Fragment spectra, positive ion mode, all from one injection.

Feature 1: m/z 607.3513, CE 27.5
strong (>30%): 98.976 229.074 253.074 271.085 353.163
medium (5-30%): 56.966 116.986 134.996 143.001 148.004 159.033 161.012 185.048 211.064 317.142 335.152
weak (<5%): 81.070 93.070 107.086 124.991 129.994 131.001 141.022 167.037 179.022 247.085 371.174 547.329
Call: No confident match or formula.

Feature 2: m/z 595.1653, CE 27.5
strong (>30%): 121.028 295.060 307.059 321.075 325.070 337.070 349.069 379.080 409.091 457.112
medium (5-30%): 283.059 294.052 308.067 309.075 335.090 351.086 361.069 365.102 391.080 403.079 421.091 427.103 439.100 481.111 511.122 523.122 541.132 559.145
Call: [M+H]+, C27H30O15, O=c1cc(-c2ccc(O)cc2)oc2c(C3OC(CO)C(O)C(O)C3O)c(O)c(C3OC(CO)C(O)C(O)C3O)c(O)c12, Vicenin 2 [level 2]. Compound class: Flavonoids.
Peak formulas, by exact mass: m/z 121.028 C7H5O2+; m/z 295.060 C17H11O5+; m/z 321.075 C19H13O5+; m/z 351.086 C20H15O6+; m/z 365.102 C21H17O6+; m/z 427.103 C22H19O9+; m/z 457.112 C23H21O10+; m/z 559.145 C27H27O13+ (2 H2O lost)

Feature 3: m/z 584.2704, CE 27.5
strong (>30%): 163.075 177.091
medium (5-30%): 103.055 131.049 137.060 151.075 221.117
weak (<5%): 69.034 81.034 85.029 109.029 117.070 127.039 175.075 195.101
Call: Ion C28H42NO12+, likely [M+NH4]+ of C28H38O12; structure open.
Peak formulas, by exact mass: m/z 103.055 C8H7+; m/z 131.049 C9H7O+; m/z 137.060 C8H9O2+; m/z 151.075 C9H11O2+; m/z 163.075 C10H11O2+; m/z 175.075 C11H11O2+; m/z 177.091 C11H13O2+; m/z 221.117 C13H17O3+

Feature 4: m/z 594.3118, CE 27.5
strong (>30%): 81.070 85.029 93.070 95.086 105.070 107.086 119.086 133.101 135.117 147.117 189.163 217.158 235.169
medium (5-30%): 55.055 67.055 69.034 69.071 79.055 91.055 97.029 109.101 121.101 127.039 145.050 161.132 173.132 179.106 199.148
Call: Ion C27H48NO13+, likely [M+NH4]+ of C27H44O13; structure open.
Peak formulas, by exact mass: m/z 55.055 C4H7+; m/z 67.055 C5H7+; m/z 69.034 C4H5O+; m/z 69.071 C5H9+; m/z 79.055 C6H7+; m/z 81.070 C6H9+; m/z 85.029 C4H5O2+; m/z 91.055 C7H7+; m/z 93.070 C7H9+; m/z 95.086 C7H11+; m/z 97.029 C5H5O2+; m/z 105.070 C8H9+; m/z 107.086 C8H11+; m/z 109.101 C8H13+; m/z 119.086 C9H11+; m/z 121.101 C9H13+; m/z 127.039 C6H7O3+; m/z 133.101 C10H13+; m/z 135.117 C10H15+; m/z 145.050 C6H9O4+; m/z 147.117 C11H15+; m/z 161.132 C12H17+; m/z 173.132 C13H17+; m/z 179.106 C11H15O2+; m/z 189.163 C14H21+; m/z 199.148 C15H19+; m/z 217.158 C15H21O+; m/z 235.169 C15H23O2+

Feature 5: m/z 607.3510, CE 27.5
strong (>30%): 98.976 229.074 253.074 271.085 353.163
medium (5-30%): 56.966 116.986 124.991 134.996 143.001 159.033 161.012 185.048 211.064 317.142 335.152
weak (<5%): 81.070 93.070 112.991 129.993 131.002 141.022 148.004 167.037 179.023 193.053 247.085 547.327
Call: No annotation.

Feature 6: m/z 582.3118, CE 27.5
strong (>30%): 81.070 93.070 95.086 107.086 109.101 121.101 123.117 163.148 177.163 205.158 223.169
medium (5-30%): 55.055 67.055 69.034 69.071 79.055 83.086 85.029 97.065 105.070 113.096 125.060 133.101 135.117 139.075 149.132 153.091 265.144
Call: Ion C26H48NO13+, likely [M+NH4]+ of C26H44O13; structure open.
Peak formulas, by exact mass: m/z 55.055 C4H7+; m/z 67.055 C5H7+; m/z 69.034 C4H5O+; m/z 69.071 C5H9+; m/z 79.055 C6H7+; m/z 81.070 C6H9+; m/z 83.086 C6H11+; m/z 85.029 C4H5O2+; m/z 93.070 C7H9+; m/z 95.086 C7H11+; m/z 97.065 C6H9O+; m/z 105.070 C8H9+; m/z 107.086 C8H11+; m/z 109.101 C8H13+; m/z 113.096 C7H13O+; m/z 121.101 C9H13+; m/z 123.117 C9H15+; m/z 125.060 C7H9O2+; m/z 133.101 C10H13+; m/z 135.117 C10H15+; m/z 139.075 C8H11O2+; m/z 149.132 C11H17+; m/z 153.091 C9H13O2+; m/z 163.148 C12H19+; m/z 177.163 C13H21+; m/z 205.158 C14H21O+; m/z 223.169 C14H23O2+; m/z 265.144 C15H21O4+

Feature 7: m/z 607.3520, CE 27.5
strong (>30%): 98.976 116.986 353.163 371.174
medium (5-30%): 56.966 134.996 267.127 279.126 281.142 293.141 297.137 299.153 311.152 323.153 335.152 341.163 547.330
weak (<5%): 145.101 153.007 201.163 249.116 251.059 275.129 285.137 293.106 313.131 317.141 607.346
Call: No confident match or formula.

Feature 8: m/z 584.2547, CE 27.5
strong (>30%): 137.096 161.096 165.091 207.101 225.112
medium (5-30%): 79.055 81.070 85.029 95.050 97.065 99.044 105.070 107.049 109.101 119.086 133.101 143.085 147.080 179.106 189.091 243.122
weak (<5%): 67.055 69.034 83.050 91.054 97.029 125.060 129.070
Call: Ion C24H42NO15+, likely [M+NH4]+ of C24H38O15; structure open.
Peak formulas, by exact mass: m/z 67.055 C5H7+; m/z 69.034 C4H5O+; m/z 79.055 C6H7+; m/z 81.070 C6H9+; m/z 85.029 C4H5O2+; m/z 91.054 C7H7+; m/z 95.050 C6H7O+; m/z 97.029 C5H5O2+; m/z 97.065 C6H9O+; m/z 99.044 C5H7O2+; m/z 105.070 C8H9+; m/z 107.049 C7H7O+; m/z 109.101 C8H13+; m/z 119.086 C9H11+; m/z 129.070 C10H9+; m/z 133.101 C10H13+; m/z 137.096 C9H13O+; m/z 143.085 C11H11+; m/z 147.080 C10H11O+; m/z 161.096 C11H13O+; m/z 165.091 C10H13O2+; m/z 179.106 C11H15O2+; m/z 189.091 C12H13O2+; m/z 207.101 C12H15O3+; m/z 225.112 C12H17O4+; m/z 243.122 C12H19O5+

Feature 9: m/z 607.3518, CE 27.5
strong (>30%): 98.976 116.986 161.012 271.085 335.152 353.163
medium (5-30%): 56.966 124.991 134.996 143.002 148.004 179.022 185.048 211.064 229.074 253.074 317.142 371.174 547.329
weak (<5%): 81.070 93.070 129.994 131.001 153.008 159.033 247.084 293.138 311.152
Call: No confident match or formula.

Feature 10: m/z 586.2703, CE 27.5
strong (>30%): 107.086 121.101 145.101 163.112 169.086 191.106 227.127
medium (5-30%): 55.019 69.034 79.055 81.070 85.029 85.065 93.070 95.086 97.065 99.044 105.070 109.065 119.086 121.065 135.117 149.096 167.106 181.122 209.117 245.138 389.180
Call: Ion C24H44NO15+, likely [M+NH4]+ of C24H40O15; structure open.
Peak formulas, by exact mass: m/z 55.019 C3H3O+; m/z 69.034 C4H5O+; m/z 79.055 C6H7+; m/z 81.070 C6H9+; m/z 85.029 C4H5O2+; m/z 85.065 C5H9O+; m/z 93.070 C7H9+; m/z 95.086 C7H11+; m/z 97.065 C6H9O+; m/z 99.044 C5H7O2+; m/z 105.070 C8H9+; m/z 107.086 C8H11+; m/z 109.065 C7H9O+; m/z 119.086 C9H11+; m/z 121.065 C8H9O+; m/z 121.101 C9H13+; m/z 135.117 C10H15+; m/z 145.101 C11H13+; m/z 149.096 C10H13O+; m/z 163.112 C11H15O+; m/z 167.106 C10H15O2+; m/z 169.086 C9H13O3+; m/z 181.122 C11H17O2+; m/z 191.106 C12H15O2+; m/z 209.117 C12H17O3+; m/z 227.127 C12H19O4+; m/z 389.180 C18H29O9+

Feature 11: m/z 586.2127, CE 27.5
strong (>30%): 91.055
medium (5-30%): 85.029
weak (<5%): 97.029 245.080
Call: Ion C26H36NO14+, likely [M+NH4]+ of C26H32O14; structure open.
Peak formulas, by exact mass: m/z 85.029 C4H5O2+; m/z 91.055 C7H7+

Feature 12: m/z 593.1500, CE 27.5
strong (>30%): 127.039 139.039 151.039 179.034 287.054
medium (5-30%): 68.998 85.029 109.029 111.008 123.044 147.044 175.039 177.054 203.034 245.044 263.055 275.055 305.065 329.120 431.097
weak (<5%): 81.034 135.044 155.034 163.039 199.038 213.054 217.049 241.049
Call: Ion C27H29O15+, likely [M+H]+ of C27H28O15; structure open.
Peak formulas, by exact mass: m/z 68.998 C3HO2+; m/z 85.029 C4H5O2+; m/z 109.029 C6H5O2+; m/z 111.008 C5H3O3+; m/z 123.044 C7H7O2+; m/z 127.039 C6H7O3+; m/z 139.039 C7H7O3+; m/z 147.044 C9H7O2+; m/z 151.039 C8H7O3+; m/z 155.034 C7H7O4+; m/z 175.039 C10H7O3+; m/z 177.054 C10H9O3+; m/z 179.034 C9H7O4+; m/z 203.034 C11H7O4+; m/z 217.049 C12H9O4+; m/z 245.044 C13H9O5+; m/z 263.055 C13H11O6+; m/z 275.055 C14H11O6+; m/z 287.054 C15H11O6+; m/z 431.097 C21H19O10+

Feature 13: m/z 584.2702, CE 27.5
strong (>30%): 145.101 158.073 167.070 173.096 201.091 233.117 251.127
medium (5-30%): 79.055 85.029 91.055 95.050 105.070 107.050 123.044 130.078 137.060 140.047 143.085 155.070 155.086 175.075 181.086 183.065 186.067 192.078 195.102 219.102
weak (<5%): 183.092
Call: Ion C28H42NO12+, likely [M+NH4]+ of C28H38O12; structure open. Class: Lignan glycosides.
Peak formulas, by exact mass: m/z 79.055 C6H7+; m/z 85.029 C4H5O2+; m/z 91.055 C7H7+; m/z 95.050 C6H7O+; m/z 105.070 C8H9+; m/z 107.050 C7H7O+; m/z 123.044 C7H7O2+; m/z 137.060 C8H9O2+; m/z 143.085 C11H11+; m/z 145.101 C11H13+; m/z 155.070 C8H11O3+; m/z 155.086 C12H11+; m/z 158.073 C11H10O+•; m/z 167.070 C9H11O3+; m/z 173.096 C12H13O+; m/z 175.075 C11H11O2+; m/z 181.086 C10H13O3+; m/z 183.065 C9H11O4+; m/z 195.102 C11H15O3+; m/z 201.091 C13H13O2+; m/z 219.102 C13H15O3+; m/z 233.117 C14H17O3+; m/z 251.127 C14H19O4+
Chance of each structure for C28H38O12 [M+NH4]+: COc1cc(C2OC(c3cc(OC)c(OC4OC(CO)C(O)C(O)C4O)c(OC)c3)C(C)C2C)cc(OC)c1O (in silico), p=18%; something else, p=82%

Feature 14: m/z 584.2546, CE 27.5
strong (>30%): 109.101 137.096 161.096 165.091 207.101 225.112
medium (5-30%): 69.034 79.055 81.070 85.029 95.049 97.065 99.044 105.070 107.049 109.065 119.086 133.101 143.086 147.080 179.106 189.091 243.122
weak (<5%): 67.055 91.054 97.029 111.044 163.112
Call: Ion C24H42NO15+, likely [M+NH4]+ of C24H38O15; structure open.
Peak formulas, by exact mass: m/z 67.055 C5H7+; m/z 69.034 C4H5O+; m/z 79.055 C6H7+; m/z 81.070 C6H9+; m/z 85.029 C4H5O2+; m/z 91.054 C7H7+; m/z 95.049 C6H7O+; m/z 97.029 C5H5O2+; m/z 97.065 C6H9O+; m/z 99.044 C5H7O2+; m/z 105.070 C8H9+; m/z 107.049 C7H7O+; m/z 109.065 C7H9O+; m/z 109.101 C8H13+; m/z 111.044 C6H7O2+; m/z 119.086 C9H11+; m/z 133.101 C10H13+; m/z 137.096 C9H13O+; m/z 143.086 C11H11+; m/z 147.080 C10H11O+; m/z 161.096 C11H13O+; m/z 165.091 C10H13O2+; m/z 179.106 C11H15O2+; m/z 189.091 C12H13O2+; m/z 207.101 C12H15O3+; m/z 225.112 C12H17O4+; m/z 243.122 C12H19O5+

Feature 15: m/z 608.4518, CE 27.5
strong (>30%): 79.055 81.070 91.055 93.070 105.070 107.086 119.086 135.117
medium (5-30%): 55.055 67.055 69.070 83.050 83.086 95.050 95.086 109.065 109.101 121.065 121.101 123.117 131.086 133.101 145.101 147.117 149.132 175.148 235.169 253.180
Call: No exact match. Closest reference: alisol A 24-acetate, CC(=O)OC(C(O)CC(C)C1=C2CC(O)C3C4(C)CCC(=O)C(C)(C)C4CCC3(C)C2(C)CC1)C(C)(C)O ([M+NH4]+ 550.4102), shifted by +58.0419 (+C3H6O). Likely C35H58O7, observed as [M+NH4]+. The formula is firmer than the structure.
Peak formulas, by exact mass: m/z 55.055 C4H7+; m/z 67.055 C5H7+; m/z 69.070 C5H9+; m/z 79.055 C6H7+; m/z 81.070 C6H9+; m/z 83.050 C5H7O+; m/z 83.086 C6H11+; m/z 91.055 C7H7+; m/z 93.070 C7H9+; m/z 95.086 C7H11+; m/z 105.070 C8H9+; m/z 107.086 C8H11+; m/z 109.101 C8H13+; m/z 119.086 C9H11+; m/z 121.101 C9H13+; m/z 123.117 C9H15+; m/z 131.086 C10H11+; m/z 133.101 C10H13+; m/z 135.117 C10H15+; m/z 145.101 C11H13+; m/z 147.117 C11H15+; m/z 149.132 C11H17+; m/z 175.148 C13H19+; m/z 235.169 C15H23O2+

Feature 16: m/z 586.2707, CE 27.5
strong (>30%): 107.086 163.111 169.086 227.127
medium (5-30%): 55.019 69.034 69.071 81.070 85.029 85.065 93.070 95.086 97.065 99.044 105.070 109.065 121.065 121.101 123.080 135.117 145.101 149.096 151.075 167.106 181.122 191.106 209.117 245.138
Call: Ion C24H44NO15+, likely [M+NH4]+ of C24H40O15; structure open.
Peak formulas, by exact mass: m/z 55.019 C3H3O+; m/z 69.034 C4H5O+; m/z 69.071 C5H9+; m/z 81.070 C6H9+; m/z 85.029 C4H5O2+; m/z 85.065 C5H9O+; m/z 93.070 C7H9+; m/z 95.086 C7H11+; m/z 97.065 C6H9O+; m/z 99.044 C5H7O2+; m/z 105.070 C8H9+; m/z 107.086 C8H11+; m/z 109.065 C7H9O+; m/z 121.065 C8H9O+; m/z 121.101 C9H13+; m/z 123.080 C8H11O+; m/z 135.117 C10H15+; m/z 145.101 C11H13+; m/z 149.096 C10H13O+; m/z 151.075 C9H11O2+; m/z 163.111 C11H15O+; m/z 167.106 C10H15O2+; m/z 169.086 C9H13O3+; m/z 181.122 C11H17O2+; m/z 191.106 C12H15O2+; m/z 209.117 C12H17O3+; m/z 227.127 C12H19O4+; m/z 245.138 C12H21O5+

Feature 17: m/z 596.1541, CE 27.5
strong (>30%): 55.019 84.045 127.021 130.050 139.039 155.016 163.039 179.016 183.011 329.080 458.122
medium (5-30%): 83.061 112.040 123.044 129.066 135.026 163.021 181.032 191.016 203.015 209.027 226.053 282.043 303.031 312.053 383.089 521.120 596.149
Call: Ion C25H30N3O12S+, likely [M+H]+ of C25H29N3O12S; structure open. Class: Carboxylic acids and derivatives.
Peak formulas, by exact mass: m/z 55.019 C3H3O+; m/z 83.061 C4H7N2+; m/z 84.045 C4H6NO+; m/z 112.040 C5H6NO2+; m/z 123.044 C7H7O2+; m/z 127.021 C6H7OS+; m/z 129.066 C5H9N2O2+; m/z 130.050 C5H8NO3+; m/z 135.026 C8H7S+; m/z 139.039 C7H7O3+; m/z 155.016 C7H7O2S+; m/z 163.021 C9H7OS+; m/z 163.039 C9H7O3+; m/z 179.016 C9H7O2S+; m/z 181.032 C9H9O2S+; m/z 183.011 C8H7O3S+; m/z 191.016 C10H7O2S+; m/z 203.015 C2H7N2O9+; m/z 209.027 C10H9O3S+; m/z 226.053 C10H12NO3S+; m/z 282.043 C12H12NO5S+; m/z 303.031 C6H11N2O12+; m/z 329.080 C13H17N2O6S+; m/z 458.122 C18H24N3O9S+; m/z 596.149 precursor
Chance of each structure for C25H29N3O12S [M+H]+: NC(CCC(=O)NC(CSc1cc(C2Oc3cc(O)cc(O)c3CC2O)cc(O)c1O)C(=O)NCC(=O)O)C(=O)O (in silico), p=6%; NC(CCC(=O)NC(CSc1c(C2Oc3cc(O)cc(O)c3CC2O)ccc(O)c1O)C(=O)NCC(=O)O)C(=O)O (in silico), p=5%; something else, p=89%

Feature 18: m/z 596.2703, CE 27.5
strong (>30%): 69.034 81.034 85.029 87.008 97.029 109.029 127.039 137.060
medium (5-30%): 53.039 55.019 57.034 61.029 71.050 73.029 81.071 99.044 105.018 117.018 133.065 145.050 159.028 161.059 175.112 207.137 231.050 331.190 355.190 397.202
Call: Ion C29H42NO12+, likely [M+NH4]+ of C29H38O12; structure open.
Peak formulas, by exact mass: m/z 53.039 C4H5+; m/z 55.019 C3H3O+; m/z 57.034 C3H5O+; m/z 61.029 C2H5O2+; m/z 69.034 C4H5O+; m/z 71.050 C4H7O+; m/z 73.029 C3H5O2+; m/z 81.034 C5H5O+; m/z 81.071 C6H9+; m/z 85.029 C4H5O2+; m/z 87.008 C3H3O3+; m/z 97.029 C5H5O2+; m/z 99.044 C5H7O2+; m/z 105.018 C3H5O4+; m/z 109.029 C6H5O2+; m/z 117.018 C4H5O4+; m/z 127.039 C6H7O3+; m/z 133.065 C9H9O+; m/z 137.060 C8H9O2+; m/z 145.050 C6H9O4+; m/z 159.028 C6H7O5+; m/z 161.059 C10H9O2+; m/z 175.112 C12H15O+; m/z 207.137 C13H19O2+; m/z 231.050 C9H11O7+; m/z 355.190 C22H27O4+; m/z 397.202 C24H29O5+
Chance of each structure for C29H38O12 [M+NH4]+: COc1cc(CC(C)C(C)Cc2ccc(OC3OC(COC(=O)CC(=O)O)C(O)C(O)C3O)c(OC)c2)ccc1O (in silico), p=19%; something else, p=81%

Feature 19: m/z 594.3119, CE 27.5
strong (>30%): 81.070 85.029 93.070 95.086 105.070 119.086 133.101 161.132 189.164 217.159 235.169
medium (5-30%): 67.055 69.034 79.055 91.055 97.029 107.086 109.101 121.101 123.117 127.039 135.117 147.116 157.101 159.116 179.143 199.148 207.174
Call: Ion C27H48NO13+, likely [M+NH4]+ of C27H44O13; structure open.
Peak formulas, by exact mass: m/z 67.055 C5H7+; m/z 69.034 C4H5O+; m/z 79.055 C6H7+; m/z 81.070 C6H9+; m/z 85.029 C4H5O2+; m/z 91.055 C7H7+; m/z 93.070 C7H9+; m/z 95.086 C7H11+; m/z 97.029 C5H5O2+; m/z 105.070 C8H9+; m/z 107.086 C8H11+; m/z 109.101 C8H13+; m/z 119.086 C9H11+; m/z 121.101 C9H13+; m/z 123.117 C9H15+; m/z 127.039 C6H7O3+; m/z 133.101 C10H13+; m/z 135.117 C10H15+; m/z 147.116 C11H15+; m/z 157.101 C12H13+; m/z 159.116 C12H15+; m/z 161.132 C12H17+; m/z 179.143 C12H19O+; m/z 189.164 C14H21+; m/z 199.148 C15H19+; m/z 207.174 C14H23O+; m/z 217.159 C15H21O+; m/z 235.169 C15H23O2+

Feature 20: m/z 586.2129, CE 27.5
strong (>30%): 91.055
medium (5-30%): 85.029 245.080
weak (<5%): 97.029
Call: Ion C26H36NO14+, likely [M+NH4]+ of C26H32O14; structure open.
Peak formulas, by exact mass: m/z 85.029 C4H5O2+; m/z 91.055 C7H7+; m/z 245.080 C14H13O4+

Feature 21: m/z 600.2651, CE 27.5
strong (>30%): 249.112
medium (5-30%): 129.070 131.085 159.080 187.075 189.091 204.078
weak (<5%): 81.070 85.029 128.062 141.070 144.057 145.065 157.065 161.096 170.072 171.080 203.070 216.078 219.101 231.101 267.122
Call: Ion C28H42NO13+, likely [M+NH4]+ of C28H38O13; structure open. Class: Lignan glycosides.
Peak formulas, by exact mass: m/z 129.070 C10H9+; m/z 131.085 C10H11+; m/z 157.065 C11H9O+; m/z 159.080 C11H11O+; m/z 161.096 C11H13O+; m/z 187.075 C12H11O2+; m/z 189.091 C12H13O2+; m/z 249.112 C14H17O4+
Chance of each structure for C28H38O13 [M+NH4]+: Lyoniresinol 9'-glucoside, COc1cc(C2c3c(cc(OC)c(O)c3OC)CC(CO)C2COC2OC(CO)C(O)C(O)C2O)cc(OC)c1O, p=26%; Lyoniresinol 9-glucoside, COc1cc(C2c3c(cc(OC)c(O)c3OC)CC(COC3OC(CO)C(O)C(O)C3O)C2CO)cc(OC)c1O, p=7%; something else, p=67%

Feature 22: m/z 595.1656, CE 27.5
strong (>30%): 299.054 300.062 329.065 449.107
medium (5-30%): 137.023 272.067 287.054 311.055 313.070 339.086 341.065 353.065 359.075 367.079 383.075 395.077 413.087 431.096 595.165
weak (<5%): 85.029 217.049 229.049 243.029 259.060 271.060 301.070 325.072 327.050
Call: Ion formula C27H31O15+; adduct and structure open.
Peak formulas, by exact mass: m/z 85.029 C4H5O2+; m/z 137.023 C7H5O3+; m/z 259.060 C14H11O5+; m/z 287.054 C15H11O6+; m/z 299.054 C16H11O6+; m/z 311.055 C17H11O6+; m/z 313.070 C17H13O6+; m/z 325.072 C18H13O6+; m/z 329.065 C17H13O7+; m/z 341.065 C18H13O7+; m/z 383.075 C20H15O8+; m/z 413.087 C21H17O9+; m/z 449.107 C21H21O11+; m/z 595.165 precursor

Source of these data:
Source given for the study: Illicium henryi
MS platform: Q Exactive
Title: Reference metabolome of Illicium henryi, several tissues, redundant spectra removed
